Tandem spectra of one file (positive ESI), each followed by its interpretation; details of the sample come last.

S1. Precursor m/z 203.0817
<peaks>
80.0497;16 [C5H6N+]
81.0338;17 [C5H5O+]
84.0446;16 [C4H6NO+]
108.0445;30 [C6H6NO+ loss of C5H5NO]
109.0649;16 [C7H9O+ loss of C4H2N2O]
123.0805;21
126.0552;39 [C6H8NO2+ loss of C5H3N]
160.0758;14 [C10H10NO+ loss of HNCO]
169.0860;31
175.0869;27 [C10H11N2O+ loss of CO]
176.0705;20 [C10H10NO2+ loss of HCN]
184.1336;16
187.0869;17
203.0815;100 [C11H11N2O2+ precursor]
</peaks>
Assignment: Composition C11H11N2O2+; not identified further. Retention time: 50 s.

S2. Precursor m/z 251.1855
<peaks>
56.0437;4
57.0341;5 [C3H5O+]
59.0497;100 [C3H7O+]
83.0629;3
85.8974;4
86.9017;4
90.0769;3
117.0909;14 [C6H13O2+]
121.1015;4 [C9H13+]
122.9417;4
126.0554;4
173.0707;6
215.0816;9
233.0922;6
</peaks>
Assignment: C12H27O5+; most likely C12H26O5 as [M+H]+. No structure assigned. Retention time: 156 s.
Structure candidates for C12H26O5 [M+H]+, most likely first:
- Tetrapropylene glycol, CC(O)COC(C)COC(C)COC(C)CO (52%)
- CC(O)COC(C)COCC(C)OCC(C)O (5%)
- 1-[2-[2-(2-hydroxypropoxy)propoxy]propoxy]propan-2-ol, CC(O)COCC(C)OCC(C)OCC(C)O (5%)
- CC(O)COCC(C)OC(C)COCC(C)O (5%)
- none of these (33%)

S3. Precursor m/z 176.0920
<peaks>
58.0657;4 [C3H8N+]
73.0288;100 [C3H5O2+]
74.0321;5
87.0443;5 [C4H7O2+ loss of C3H7NO2]
118.0864;21 [C5H12NO2+ loss of C2H2O2]
119.0493;7
130.0864;44 [C6H12NO2+ loss of CH2O2]
132.1023;5 [C6H14NO2+ loss of CO2]
134.0715;5
135.0556;6
135.0668;7
158.0815;4 [C7H12NO3+ loss of H2O]
159.0669;5
176.0924;32 [C7H14NO4+ precursor]
</peaks>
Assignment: Composition C7H14NO4+; not identified further. Retention time: 487 s.

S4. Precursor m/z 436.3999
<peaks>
52.0624;5
87.0445;7 [C4H7O2+]
89.0599;100
133.0859;49
149.0237;7
151.0968;10 [C6H15O4+]
157.9323;6
182.1837;5
195.1230;57 [C8H19O5+]
196.1264;6
239.1492;39
243.9916;6
277.6949;7
353.7628;7
</peaks>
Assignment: C24H54NO5+; most likely C24H50O5 as [M+NH4]+. No structure assigned. Retention time: 386 s.
Structure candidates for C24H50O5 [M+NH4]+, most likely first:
- 2-[2-[2-(2-hexadecoxyethoxy)ethoxy]ethoxy]ethanol, CCCCCCCCCCCCCCCCOCCOCCOCCOCCO (51%)
- none of these (49%)

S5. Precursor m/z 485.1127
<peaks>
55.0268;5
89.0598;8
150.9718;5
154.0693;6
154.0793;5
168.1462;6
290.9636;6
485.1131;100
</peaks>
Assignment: Composition C23H21F3N2NaO3S+; not identified further. Another ion of the same compound would help confirm this. Retention time: 372 s.

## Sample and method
Acquired on: Q Exactive
Run type: blank
Method: no injection blank
MassIVE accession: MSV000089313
